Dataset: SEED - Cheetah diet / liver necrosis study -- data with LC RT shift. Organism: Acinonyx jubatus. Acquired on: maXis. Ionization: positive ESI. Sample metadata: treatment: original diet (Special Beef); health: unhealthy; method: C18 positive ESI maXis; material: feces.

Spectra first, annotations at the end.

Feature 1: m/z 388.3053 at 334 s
81.0675 | 5.4
85.0278 | 58.2 [C4H5O2+]
95.0869 | 9.6
97.0627 | 5.8
109.0634 | 7.6
119.0841 | 6.4
121.1020 | 5.4
123.0781 | 7.7
133.1010 | 9.1 [C10H13+]
144.1023 | 23.3 [C7H14NO2+]
145.0512 | 12.8
145.0997 | 11.0
147.1156 | 10.6 [C11H15+]
153.1286 | 6.7
157.0999 | 9.6 [C12H13+]
159.1196 | 10.5
175.1129 | 7.1
177.1295 | 7.4
185.1333 | 6.7
191.1777 | 11.4
199.1498 | 5.5
229.1550 | 5.7
261.1860 | 5.4
335.2372 | 8.7
353.2482 | 9.5
386.2867 | 8.1
388.3062 | 100.0 [C21H42NO5+ (precursor)]
Feature 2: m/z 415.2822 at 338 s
81.0701 | 5.4 [C6H9+]
95.0839 | 7.3
105.0698 | 6.0 [C8H9+]
107.0842 | 7.3 [C8H11+]
109.1005 | 8.9 [C8H13+]
119.0845 | 7.6 [C9H11+]
121.1007 | 14.8 [C9H13+]
133.1006 | 6.2 [C10H13+]
135.1172 | 13.4 [C10H15+]
147.1158 | 23.2 [C11H15+]
149.1311 | 18.8 [C11H17+]
161.1328 | 18.8 [C12H17+]
163.1494 | 6.8
175.1481 | 13.5 [C13H19+]
177.1287 | 4.8
181.1229 | 6.9
187.1479 | 4.7 [C14H19+]
191.1793 | 5.3 [C14H23+]
193.1238 | 5.0
195.1374 | 9.5 [C12H19O2+]
201.1631 | 14.4 [C15H21+]
215.1788 | 16.1 [C16H23+]
229.1932 | 6.6
235.1684 | 5.6 [C15H23O2+]
243.2096 | 13.5 [C18H27+]
247.1654 | 6.9 [C14H24NaO2+]
249.1879 | 5.5
261.1848 | 14.6 [C17H25O2+]
263.2022 | 6.6
275.1973 | 4.8 [C16H28NaO2+]
321.2577 | 6.2 [C24H33+ (loss of H7NaO4)]
357.2787 | 100.0 [C24H37O2+ (loss of H3NaO2)]
358.2828 | 22.8
397.2708 | 10.0 [C24H38NaO3+ (loss of H2O)]
413.2364 | 7.2
415.2811 | 64.5 [C24H40NaO4+ (precursor)]
Feature 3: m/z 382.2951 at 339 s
69.0703 | 14.4 [C5H9+]
81.0693 | 4.9 [C6H9+]
83.0849 | 5.9 [C6H11+]
85.0282 | 100.0 [C4H5O2+]
86.0314 | 4.4
95.0855 | 9.7 [C7H11+]
107.0840 | 5.7
109.1006 | 28.3 [C8H13+]
121.1013 | 7.2 [C9H13+]
123.1175 | 28.0
135.1149 | 4.4
139.1108 | 6.3 [C9H15O+]
144.1016 | 29.1 [C7H14NO2+]
147.1168 | 9.2 [C11H15+]
151.1132 | 4.4
153.1271 | 9.2 [C10H17O+]
165.1265 | 6.5 [C11H17O+]
171.0656 | 4.4 [C8H11O4+]
177.1631 | 5.0 [C13H21+]
203.1786 | 6.2 [C15H23+]
241.1449 | 5.5
253.1435 | 5.0 [C14H21O4+]
255.1594 | 9.7 [C14H23O4+]
382.2950 | 92.4 [C22H40NO4+ (precursor)]
Feature 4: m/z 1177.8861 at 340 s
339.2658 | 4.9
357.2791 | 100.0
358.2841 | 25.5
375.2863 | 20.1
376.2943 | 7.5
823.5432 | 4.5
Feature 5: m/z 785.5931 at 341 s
339.2685 | 16.7 [C24H35O+]
340.2717 | 4.3
357.2788 | 100.0 [C24H37O2+]
358.2819 | 27.2
375.2896 | 7.5 [C24H39O3+]
Feature 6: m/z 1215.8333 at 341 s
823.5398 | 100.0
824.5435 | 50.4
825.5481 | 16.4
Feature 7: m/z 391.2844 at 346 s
81.0700 | 8.4 [C6H9+]
93.0697 | 10.7 [C7H9+]
105.0681 | 10.2
107.0855 | 26.6 [C8H11+]
109.1006 | 12.7 [C8H13+]
119.0846 | 11.4 [C9H11+]
121.1006 | 10.8 [C9H13+]
133.1014 | 24.5 [C10H13+]
135.1172 | 13.5 [C10H15+]
145.1010 | 91.5 [C11H13+]
146.1040 | 16.8
147.1161 | 29.6 [C11H15+]
149.1323 | 24.5 [C11H17+]
157.1024 | 14.0
159.1184 | 14.7
161.1327 | 19.5 [C12H17+]
163.1498 | 7.7
171.1177 | 7.4
173.1315 | 9.4 [C13H17+]
175.1479 | 8.1 [C13H19+]
185.1310 | 15.5 [C14H17+]
187.1491 | 16.7
197.1353 | 7.5
199.1478 | 33.7 [C15H19+]
201.1629 | 34.0 [C15H21+]
211.1486 | 12.3
213.1630 | 21.0 [C16H21+]
215.1812 | 19.0
227.1793 | 18.2 [C17H23+]
245.1525 | 11.6 [C16H21O2+]
309.2571 | 100.0 [C23H33+ (loss of CH6O4)]
310.2599 | 32.2
319.2440 | 12.7
337.2525 | 35.0 [C24H33O+ (loss of 3 H2O)]
355.2631 | 46.5 [C24H35O2+ (loss of 2 H2O)]
356.2663 | 16.4
Feature 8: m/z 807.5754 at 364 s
357.2793 | 13.1 [C24H37O2+]
358.2828 | 4.3
415.2821 | 100.0
416.2853 | 27.5
433.2924 | 12.9
Feature 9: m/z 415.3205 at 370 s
85.0286 | 9.8
95.0850 | 8.3 [C7H11+]
97.1015 | 6.3
105.0695 | 10.5 [C8H9+]
107.0848 | 9.5 [C8H11+]
119.0844 | 11.0 [C9H11+]
121.1011 | 9.4 [C9H13+]
131.0850 | 11.1 [C10H11+]
133.1008 | 9.6 [C10H13+]
143.0844 | 5.8 [C11H11+]
145.1009 | 25.7 [C11H13+]
147.1178 | 14.8
149.1321 | 6.1 [C11H17+]
157.1008 | 6.7 [C12H13+]
159.1161 | 21.5 [C12H15+]
161.1320 | 9.8 [C12H17+]
171.1167 | 11.9 [C13H15+]
173.1316 | 13.4 [C13H17+]
185.1309 | 9.2
187.1476 | 7.7 [C14H19+]
199.1483 | 16.2 [C15H19+]
213.1631 | 17.2 [C16H21+]
215.1783 | 9.6 [C16H23+]
227.1799 | 14.7
228.1837 | 5.6
239.1781 | 8.2 [C18H23+]
241.1956 | 9.9 [C18H25+]
253.1913 | 5.7
254.2014 | 8.9
255.2090 | 12.4 [C19H27+]
287.1982 | 5.9
289.2152 | 8.5 [C19H29O2+]
315.2321 | 8.0 [C21H31O2+]
395.2907 | 6.8
397.3098 | 100.0 [C27H41O2+ (loss of H2O)]
398.3120 | 28.3
Feature 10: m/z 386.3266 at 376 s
81.0701 | 4.5 [C6H9+]
85.0287 | 100.0 [C4H5O2+]
86.0302 | 6.8
109.1009 | 4.8 [C8H13+]
123.1126 | 4.7
144.1021 | 14.1 [C7H14NO2+]
327.2517 | 18.4 [C19H35O4+ (loss of C3H9N)]
386.3257 | 67.5 [C22H44NO4+ (precursor)]
Feature 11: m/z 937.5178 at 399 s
109.0277 | 74.8 [C6H5O2+]
110.0311 | 7.1
127.0381 | 15.3 [C6H7O3+]
139.0375 | 10.7
169.0490 | 100.0 [C8H9O4+]
170.0544 | 11.3
201.1617 | 4.5
211.0604 | 7.9 [C10H11O5+]
271.0823 | 5.5
331.1017 | 23.8 [C14H19O9+]
332.1079 | 4.9
421.3446 | 7.0 [C30H45O+]
439.3559 | 9.8 [C30H47O2+]
440.3604 | 4.8
457.3701 | 7.2
Feature 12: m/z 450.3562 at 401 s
81.0689 | 13.1 [C6H9+]
85.0269 | 16.7
109.1012 | 13.3 [C8H13+]
123.1174 | 10.1 [C9H15+]
137.1317 | 21.6 [C10H17+]
138.1355 | 5.4
144.1034 | 12.5
241.1428 | 5.4 [C13H21O4+]
450.3568 | 100.0 [C27H48NO4+ (precursor)]
Feature 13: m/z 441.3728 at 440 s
93.0694 | 24.9 [C7H9+]
95.0853 | 80.0 [C7H11+]
105.0693 | 25.7 [C8H9+]
107.0854 | 61.3 [C8H11+]
109.1008 | 58.9 [C8H13+]
111.0799 | 20.5 [C7H11O+]
119.0849 | 54.2 [C9H11+]
121.1007 | 78.8 [C9H13+]
123.1162 | 34.7 [C9H15+]
133.1007 | 66.7 [C10H13+]
135.1163 | 76.9 [C10H15+]
139.1108 | 19.4
145.1014 | 36.9 [C11H13+]
147.1165 | 59.1 [C11H15+]
149.1322 | 67.0 [C11H17+]
159.1165 | 47.3 [C12H15+]
161.1322 | 84.8 [C12H17+]
163.1476 | 100.0 [C12H19+]
173.1322 | 37.5 [C13H17+]
175.1478 | 70.5 [C13H19+]
177.1633 | 39.8 [C13H21+]
187.1476 | 28.9 [C14H19+]
189.1631 | 54.8 [C14H21+]
191.1790 | 28.5 [C14H23+]
201.1637 | 53.6 [C15H21+]
203.1793 | 83.9 [C15H23+]
215.1790 | 60.9 [C16H23+]
217.1944 | 31.2 [C16H25+]
219.1743 | 25.2 [C15H23O+]
221.1896 | 27.5 [C15H25O+]
229.1953 | 82.1 [C17H25+]
247.2056 | 33.4 [C17H27O+]
257.2266 | 22.8 [C19H29+]
269.2265 | 21.9 [C20H29+]
423.3623 | 47.1 [C30H47O+ (loss of H2O)]
424.3643 | 19.1
Feature 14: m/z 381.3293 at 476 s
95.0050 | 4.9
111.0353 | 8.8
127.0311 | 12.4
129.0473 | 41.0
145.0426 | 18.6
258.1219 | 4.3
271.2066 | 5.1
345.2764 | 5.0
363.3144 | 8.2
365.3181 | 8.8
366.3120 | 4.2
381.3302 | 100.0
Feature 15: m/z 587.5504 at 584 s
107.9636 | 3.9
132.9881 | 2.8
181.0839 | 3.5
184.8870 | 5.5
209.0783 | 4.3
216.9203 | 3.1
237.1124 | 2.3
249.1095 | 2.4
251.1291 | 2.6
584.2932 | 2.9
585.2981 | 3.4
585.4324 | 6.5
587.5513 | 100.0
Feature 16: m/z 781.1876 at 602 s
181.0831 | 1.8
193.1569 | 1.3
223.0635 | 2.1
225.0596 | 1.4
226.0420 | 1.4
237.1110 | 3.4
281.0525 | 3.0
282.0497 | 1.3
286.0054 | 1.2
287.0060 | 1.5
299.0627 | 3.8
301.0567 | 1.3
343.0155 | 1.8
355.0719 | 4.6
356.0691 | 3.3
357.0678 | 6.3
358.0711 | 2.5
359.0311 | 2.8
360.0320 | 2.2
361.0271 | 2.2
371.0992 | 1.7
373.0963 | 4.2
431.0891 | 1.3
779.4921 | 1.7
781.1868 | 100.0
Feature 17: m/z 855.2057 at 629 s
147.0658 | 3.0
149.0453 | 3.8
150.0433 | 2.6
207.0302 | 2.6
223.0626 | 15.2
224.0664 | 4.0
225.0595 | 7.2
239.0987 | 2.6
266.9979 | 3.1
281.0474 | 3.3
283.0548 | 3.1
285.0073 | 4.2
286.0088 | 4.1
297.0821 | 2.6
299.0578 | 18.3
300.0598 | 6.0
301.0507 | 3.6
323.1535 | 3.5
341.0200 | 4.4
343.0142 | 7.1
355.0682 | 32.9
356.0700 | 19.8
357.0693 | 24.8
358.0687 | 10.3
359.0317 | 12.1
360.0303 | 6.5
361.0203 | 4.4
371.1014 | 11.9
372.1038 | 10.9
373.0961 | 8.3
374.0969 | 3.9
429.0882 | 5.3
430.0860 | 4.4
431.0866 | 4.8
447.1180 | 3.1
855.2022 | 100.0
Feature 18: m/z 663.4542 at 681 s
123.0411 | 7.0
158.9641 | 6.7
179.0673 | 4.6
181.0809 | 5.3
191.0276 | 4.7
226.9486 | 14.1
237.1119 | 7.8
311.2946 | 4.7
327.0788 | 5.0
383.1406 | 7.0 [C22H24O4P+]
408.1551 | 4.7
439.2066 | 30.4
440.1991 | 6.2
441.2068 | 5.5
495.2664 | 100.0 [C30H40O4P+]
496.1935 | 4.3
496.2698 | 41.5
551.3279 | 79.9 [C34H48O4P+]
552.3288 | 22.6
607.3927 | 31.5
608.3893 | 16.1
609.3936 | 4.7
661.4720 | 8.1
661.5280 | 9.1

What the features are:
1 (388.3053): Lipid: CAR 14:0;O (C21H41NO5, [M+H]+).
2 (415.2822): [M+Na]+ of C24H40O4: ChenoDeoxyCholic acid, CC(CCC(=O)O)C1CCC2C3C(O)CC4CC(O)CCC4(C)C3CCC12C, or an isomer much like it. Class: Steroids and steroid derivatives.
Possible structures for C24H40O4 [M+Na]+ (probability): Deoxycholic acid, CC(CCC(=O)O)C1CCC2C3CCC4CC(O)CCC4(C)C3CC(O)C12C (0.30) | ChenoDeoxyCholic acid, CC(CCC(=O)O)C1CCC2C3C(O)CC4CC(O)CCC4(C)C3CCC12C (0.06) | CC(CCC(=O)O)C1CCC2C3CCC4CC(O)CCC4(C)C3C(O)CC12C (0.05) | Hyodeoxycholic acid, CC(CCC(=O)O)C1CCC2C3CC(O)C4CC(O)CCC4(C)C3CCC12C (0.03) | something else (0.56)
3 (382.2951): Fragments are those of a acylcarnitine. Mass fits CAR 15:2, C22H39NO4, as [M+H]+.
4 (1177.8861): Unassigned.
5 (785.5931): Composition C48H81O8+; not identified further. Class: Steroids and steroid derivatives.
Possible structures for C24H40O4 [2M+H]+ (probability): Deoxycholic acid, CC(CCC(=O)O)C1CCC2C3CCC4CC(O)CCC4(C)C3CC(O)C12C (0.30) | ChenoDeoxyCholic acid, CC(CCC(=O)O)C1CCC2C3C(O)CC4CC(O)CCC4(C)C3CCC12C (0.13) | Hyodeoxycholic acid, CC(CCC(=O)O)C1CCC2C3CC(O)C4CC(O)CCC4(C)C3CCC12C (0.05) | CC(CCC(=O)O)C1CCC2C3CCC4CC(O)CCC4(C)C3C(O)CC12C (0.04) | 1beta,3alpha-Dihydroxy-5beta-cholan-24-oic Acid, CC(CCC(=O)O)C1CCC2C3CCC4CC(O)CC(O)C4(C)C3CCC12C (0.03) | something else (0.45)
6 (1215.8333): Unknown.
7 (391.2844): [M+H]+, C24H38O4, C1(C(C)CCC(=O)O)CCC2C3CCC4CC(O)CCC4(C)C3CC(=O)C12C, 12-Ketolithocholic acid [level 2]
8 (807.5754): Composition C48H80NaO8+; not identified further. Class: Steroids and steroid derivatives.
9 (415.3205): [M+H-2H2O]+ of trihydroxycholestanoic acid (C27H46O5); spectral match. CC(CCCC(C)C1CCC2C3C(O)CC4CC(O)CCC4(C)C3CC(O)C12C)C(=O)O. Belongs to Lipids and lipid-like molecules / Steroids and steroid derivatives.
10 (386.3266): Lipid: CAR 15:0 (C22H43NO4, [M+H]+).
11 (937.5178): Composition C49H77O17+; not identified further. Class: Prenol lipids.
12 (450.3562): Composition C27H48NO4+; not identified further.
13 (441.3728): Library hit: Soyaspongenol C; C30H48O2; [M+H]+; CC1(C)C=CC2(C)CCC3(C)C(=CCC4C5(C)CCC(O)C(C)(CO)C5CCC43C)C2C1.
14 (381.3293): Unassigned.
15 (587.5504): Not annotated.
16 (781.1876): Unknown.
17 (855.2057): No confident match or formula.
18 (663.4542): [M+H]+ of Tris(2,4-di-tert-butylphenyl)phosphate (C42H63O4P); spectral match. CC(C)(C)c1ccc(OP(=O)(Oc2ccc(C(C)(C)C)cc2C(C)(C)C)Oc2ccc(C(C)(C)C)cc2C(C)(C)C)c(C(C)(C)C)c1. Compound class: Organic phosphoric acids and derivatives.
